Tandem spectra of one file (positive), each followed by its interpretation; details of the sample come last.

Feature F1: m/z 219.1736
77.0373 100 C6H5+
128.0606 92
91.0525 90 C7H7+
115.0530 89 C9H7+
65.0387 73 C5H5+
105.0700 55 C8H9+
131.0815 35
51.0231 32 C4H3+
129.0686 31
116.0604 31
53.0379 30 C4H5+
63.0225 28 C5H3+
103.0563 23
78.0402 19
163.0529 17
102.0471 16
79.0513 16
66.0441 15
81.0714 14
127.0572 13
153.0684 13
75.0218 11
-> Ion formula C15H23O+; adduct and structure open. Eluted at 1.7 min.

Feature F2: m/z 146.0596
51.0225 100 C4H3+ (C5H5NO lost)
89.0375 99 C7H5+ (C2H3NO lost)
63.0227 91 C5H3+ (C4H5NO lost)
65.0376 35 C5H5+ (C4H3NO lost)
77.0380 30 C6H5+ (C3H3NO lost)
62.0142 23
91.0542 17 C7H7+ (C2HNO lost)
104.0518 15
80.0473 13
53.0395 12 C4H5+ (C5H3NO lost)
78.0443 12
78.0332 10 C5H4N+ (C4H4O lost)
54.0317 8
90.0399 7
74.0127 6
52.0296 5
88.0202 5
64.0283 4
66.0336 4
61.0079 3
-> Ion formula C9H8NO+; adduct and structure open. Eluted at 1.4 min.

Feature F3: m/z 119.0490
50.0146 100
51.0225 96 C4H3+ (C4H4O lost)
61.0067 72
63.0220 71 C5H3+ (C3H4O lost)
62.0147 43
62.9280 14
65.0482 11
52.0303 8
74.0121 4
-> Ion formula C8H7O+; adduct and structure open. Eluted at 2.2 min.

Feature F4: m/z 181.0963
70.0656 100 C4H8N+
80.0484 20 C5H6N+
55.9355 20
53.0348 16
72.0799 14 C4H10N+
56.9651 13
68.0480 11 C4H6N+
75.0225 10
52.9465 9
82.0633 9 C5H8N+ (C4H5NO2 lost)
138.9113 9
60.9849 8
57.0199 5
51.0238 3
-> Ion formula C9H13N2O2+; adduct and structure open. Eluted at 0.6 min.

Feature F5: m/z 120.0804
51.0087 100
50.0007 27 C3N+ (C5H10 lost)
63.0040 14
65.0180 8
86.0002 8
53.0178 7
89.0129 7
54.0192 6
66.0126 6
51.9234 4
61.9965 4
50.9240 4
60.9899 3
-> Ion formula C8H10N+; adduct and structure open. Eluted at 1.2 min.

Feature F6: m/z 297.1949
65.0374 100 C5H5+
167.0712 71
166.0621 60
77.0382 58 C6H5+
93.0559 50
91.0539 35 C7H7+
94.0614 25
151.0533 24 C12H7+
130.0649 21 C9H8N+
80.0497 20 C5H6N+
127.0497 20
102.0445 20
152.0589 16
142.0647 16 C10H8N+
103.0518 16
115.0545 15 C9H7+
128.0469 15
177.0590 15
108.0536 15
178.0623 14
63.0210 14
155.0695 13
-> Likely formula C19H24N2O ([M+H]+, ion C19H25N2O+). Eluted at 1.6 min.

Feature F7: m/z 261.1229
68.0489 100 C4H6N+
58.0649 32 C3H8N+
86.0585 31 C4H8NO+
91.0535 26 C7H7+
103.0531 24 C8H7+
77.0381 23 C6H5+
51.0221 13 C4H3+
65.0372 8 C5H5+
118.0629 6
79.0559 6
78.0434 6
98.0455 6
93.0681 6 C7H9+
56.0484 5 C3H6N+
127.0476 5
93.0545 4 C3H9O3+
69.0504 4
58.0219 4
59.0694 4
128.0571 4
78.9961 4
57.0204 4
-> Likely formula C14H16N2O3 ([M+H]+, ion C14H17N2O3+). Eluted at 1.0 min.
Candidates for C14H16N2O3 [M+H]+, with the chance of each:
  33% cyclo(Phe-4-Hyp), O=C1C(Cc2ccccc2)N=C(O)C2CC(O)CN12
  7% cyclo(-L-Phe-D-6-Hyp), O=C1C(Cc2ccccc2)N=C(O)C2(O)CCCN12
  6% CC12CCC(=O)N1C(Cc1ccccc1)C(=O)N2O
  5% O=C1NC(Cc2ccccc2)C(=O)N2CCC(O)C12
  49% not listed

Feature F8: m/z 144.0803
63.0226 100 C5H3+ (C5H7N lost)
51.0226 71 C4H3+ (C6H7N lost)
89.0384 58 C7H5+ (C3H5N lost)
62.0144 30
65.0373 16 C5H5+ (C5H5N lost)
75.0217 16
76.0284 15
64.0278 13
77.0365 13
52.0247 11
115.0529 10 C9H7+ (CH3N lost)
90.0426 9
88.0223 8
78.0450 6
66.0413 5
50.0143 5
74.0121 5
113.0354 5
53.0375 4
-> Ion formula C10H10N+; adduct and structure open. Likely class: Quinolines and derivatives. Eluted at 1.6 min.

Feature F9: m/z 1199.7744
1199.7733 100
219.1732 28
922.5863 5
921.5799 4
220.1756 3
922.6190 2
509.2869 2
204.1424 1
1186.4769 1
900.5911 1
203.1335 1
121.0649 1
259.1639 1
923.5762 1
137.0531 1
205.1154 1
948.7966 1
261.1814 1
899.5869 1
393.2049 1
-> Antioxidant 1010, CC(C)(C)c1cc(CCC(=O)OCC(COC(=O)CCc2cc(C(C)(C)C)c(O)c(C(C)(C)C)c2)(COC(=O)CCc2cc(C(C)(C)C)c(O)c(C(C)(C)C)c2)COC(=O)CCc2cc(C(C)(C)C)c(O)c(C(C)(C)C)c2)cc(C(C)(C)C)c1O; C73H108O12, [M+Na]+. No standard was run. Eluted at 3.3 min.
Candidates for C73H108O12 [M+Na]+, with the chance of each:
  91% Antioxidant 1010, CC(C)(C)c1cc(CCC(=O)OCC(COC(=O)CCc2cc(C(C)(C)C)c(O)c(C(C)(C)C)c2)(COC(=O)CCc2cc(C(C)(C)C)c(O)c(C(C)(C)C)c2)COC(=O)CCc2cc(C(C)(C)C)c(O)c(C(C)(C)C)c2)cc(C(C)(C)C)c1O
  9% not listed

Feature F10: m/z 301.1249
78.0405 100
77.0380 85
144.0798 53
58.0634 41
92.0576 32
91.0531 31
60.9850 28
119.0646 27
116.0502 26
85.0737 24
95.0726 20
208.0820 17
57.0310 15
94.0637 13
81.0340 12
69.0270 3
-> Unassigned. Eluted at 0.8 min.

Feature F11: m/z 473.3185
57.0699 100 C4H9+
155.0247 40
77.0379 23 C6H5+
249.0656 21 C13H14O3P+
147.1175 7 C11H15+
132.0920 7
91.0507 6
105.0695 6 C8H9+
173.0373 5
153.0671 3
119.0879 3
156.0306 2
204.0664 2
95.0487 2
133.0926 2
55.0530 2
-> Ion formula C29H46O3P+; adduct and structure open. Eluted at 3.1 min.

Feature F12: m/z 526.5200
57.0699 100 C4H9+
88.0752 27
70.0645 22
71.0857 22 C5H11+
69.0690 17 C5H9+
81.0691 9 C6H9+
163.1118 8 C11H15O+
55.0532 8 C4H7+
147.0796 7
133.0990 7
85.1003 7 C6H13+
95.0855 7 C7H11+
461.2628 5
91.0531 5 C7H7+
67.0525 4 C5H7+
58.0747 4
102.0893 4
105.0683 4 C8H9+
217.1601 4
324.2370 4
148.0634 3
211.1268 3
-> Ion formula C33H68NO3+; adduct and structure open. Eluted at 2.8 min.

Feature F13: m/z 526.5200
57.0698 100 C4H9+
70.0643 70
71.0855 24 C5H11+
88.0750 18
58.0729 18
55.0534 15 C4H7+
69.0706 13 C5H9+
67.0547 13 C5H7+
83.0860 11 C6H11+
102.0917 9
81.0677 8
58.0626 7
106.0860 6
72.0870 6
89.0756 5
85.1007 5 C6H13+
74.0588 4
87.0432 3
174.0312 3
467.6751 3
109.1022 3
99.0799 3
-> Ion formula C33H68NO3+; adduct and structure open. Eluted at 3.5 min.

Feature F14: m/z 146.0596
51.0227 100 C4H3+ (C5H5NO lost)
74.0146 98
89.0389 40 C7H5+ (C2H3NO lost)
77.0366 38
65.0366 35
52.0269 35
63.0209 24
75.0235 24
62.0158 22
104.8998 16
73.0058 14
102.0301 13
92.0574 12
61.0072 11
90.0438 9
64.0302 7
99.0100 7
-> Ion formula C9H8NO+; adduct and structure open. Eluted at 0.8 min.

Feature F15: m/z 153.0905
51.0230 100 C4H3+
51.0320 47
53.0374 35 C4H5+
78.0434 30
75.0216 19
77.0354 16
63.0220 14 C5H3+ (C4H10O2 lost)
52.0306 14
67.0537 13 C5H7+ (C4H6O2 lost)
55.0172 10 C3H3O+ (C6H10O lost)
62.0155 8
50.0131 3
57.9324 2
-> Likely formula C9H12O2 ([M+H]+, ion C9H13O2+). Eluted at 1.2 min.
Candidates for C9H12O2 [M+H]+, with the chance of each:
  9% Cumene hydroperoxide, CC(C)(OO)c1ccccc1
  7% [2-(3-methylfuran-2-yl)cyclopropyl]methanol, Cc1ccoc1C1CC1CO
  5% 2-(hydroxymethyl)-3,4-dimethylphenol, Cc1ccc(O)c(CO)c1C
  79% not listed

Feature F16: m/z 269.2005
80.0492 100 C5H6N+
107.0604 98 C6H7N2+
93.0566 19
65.0382 17 C5H5+
167.0715 16
53.0383 14 C4H5+
108.0666 12
77.0376 12
66.0467 11
81.0562 10
166.0629 9
91.0510 8
139.0518 8
92.0482 7
118.0630 6
156.0794 6
118.0508 6
141.0553 5
92.0596 5
63.0212 5
183.0870 5
130.0622 5
-> Level 3: C18H24N2 | [M+H]+ | 6PPD or isomer | CC(C)CC(C)Nc1ccc(Nc2ccccc2)cc1. Eluted at 1.8 min.

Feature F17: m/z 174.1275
77.0380 100 C6H5+ (C6H11N lost)
65.0384 63 C5H5+
51.0230 49 C4H3+
91.0536 31 C7H7+ (C5H9N lost)
89.0377 29 C7H5+ (C5H11N lost)
115.0513 28
63.0227 18 C5H3+
128.0499 16
90.0474 15
127.0522 14
116.0574 14
101.0364 11
126.0422 11
92.0593 11
143.0715 11
140.0495 8
102.0448 7
157.0900 7
52.0297 6
61.0043 6
62.0155 6
76.0281 6
-> Ion formula C12H16N+; adduct and structure open. Eluted at 2.5 min.

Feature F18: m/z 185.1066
80.0493 100 C5H6N+
66.0456 59
51.0225 58 C4H3+
65.0387 55 C5H5+
53.0388 36 C4H5+
77.0375 31 C6H5+
93.0567 27
81.0535 27
115.0526 24 C9H7+ (C3H6N2 lost)
139.0518 22
107.0571 20
140.0566 19
126.0435 17
54.0335 16 C3H4N+
63.0215 16 C5H3+
78.0337 14 C5H4N+
138.0426 12
141.0518 11
92.0489 11 C6H6N+ (C6H7N lost)
88.0267 11
67.0254 11
76.0263 11
-> Likely formula C12H12N2 ([M+H]+, ion C12H13N2+). Eluted at 1.8 min.

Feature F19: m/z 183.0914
89.0382 100 C7H5+ (C5H6N2 lost)
63.0226 81 C5H3+
139.0533 69 C11H7+ (CH4N2 lost)
51.0233 59 C4H3+
77.0381 49 C6H5+
75.0232 42
115.0537 40 C9H7+ (C3H4N2 lost)
65.0380 38 C5H5+
113.0362 37
128.0481 27 C9H6N+ (C3H5N lost)
78.0432 24
62.0140 22
114.0287 22
54.0347 19 C3H4N+
127.0528 18 C10H7+ (C2H4N2 lost)
154.0640 17 C11H8N+ (CH3N lost)
101.0369 16 C8H5+ (C4H6N2 lost)
50.0161 16
98.0117 15
181.0761 15
53.0352 15
102.0416 15
-> Likely formula C12H10N2 ([M+H]+, ion C12H11N2+). Eluted at 1.7 min.
Candidates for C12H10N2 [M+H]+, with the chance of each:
  7% 5,10-dihydrophenazine, c1ccc2c(c1)Nc1ccccc1N2
  5% 9H-carbazol-3-amine, Nc1ccc2[nH]c3ccccc3c2c1
  88% not listed

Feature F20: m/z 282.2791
55.0539 100 C4H7+
53.0377 39 C4H5+
55.0171 31 C3H3O+
57.0711 26 C4H9+
77.0378 25 C6H5+
79.0540 22 C6H7+
67.0536 20 C5H7+
72.0432 19 C3H6NO+
68.0586 17
73.0485 14
91.0557 13
86.0942 11
266.0742 7
56.0587 5
69.0673 4
81.0652 3
-> Ion formula C18H36NO+; adduct and structure open. May be an in-source fragment. Eluted at 2.9 min.

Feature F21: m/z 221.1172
77.0381 100 C6H5+
91.0541 95 C7H7+
51.0229 60 C4H3+
65.0388 35 C5H5+
102.0430 31
78.0414 29
115.0544 29 C9H7+
117.0681 26 C9H9+
92.0555 23
55.0163 19 C3H3O+
93.0702 19 C7H9+
55.0305 18
79.0541 17 C6H7+
103.0556 17
152.0605 13
139.0543 9 C11H7+ (C2H10O3 lost)
140.0576 9
75.0225 7
53.0396 6 C4H5+
128.0613 6
116.0575 4
103.0691 4
-> Likely formula C13H16O3 ([M+H]+, ion C13H17O3+). Eluted at 2.4 min.

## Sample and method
Source: Antarctic bacteria
MS platform: Agilent QTOF
Treatment: lipopolysaccharide (LPS)
Medium: CGA
Data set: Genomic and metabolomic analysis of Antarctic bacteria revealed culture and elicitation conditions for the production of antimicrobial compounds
Keywords: Metabolome, Antarctic, Bacteria
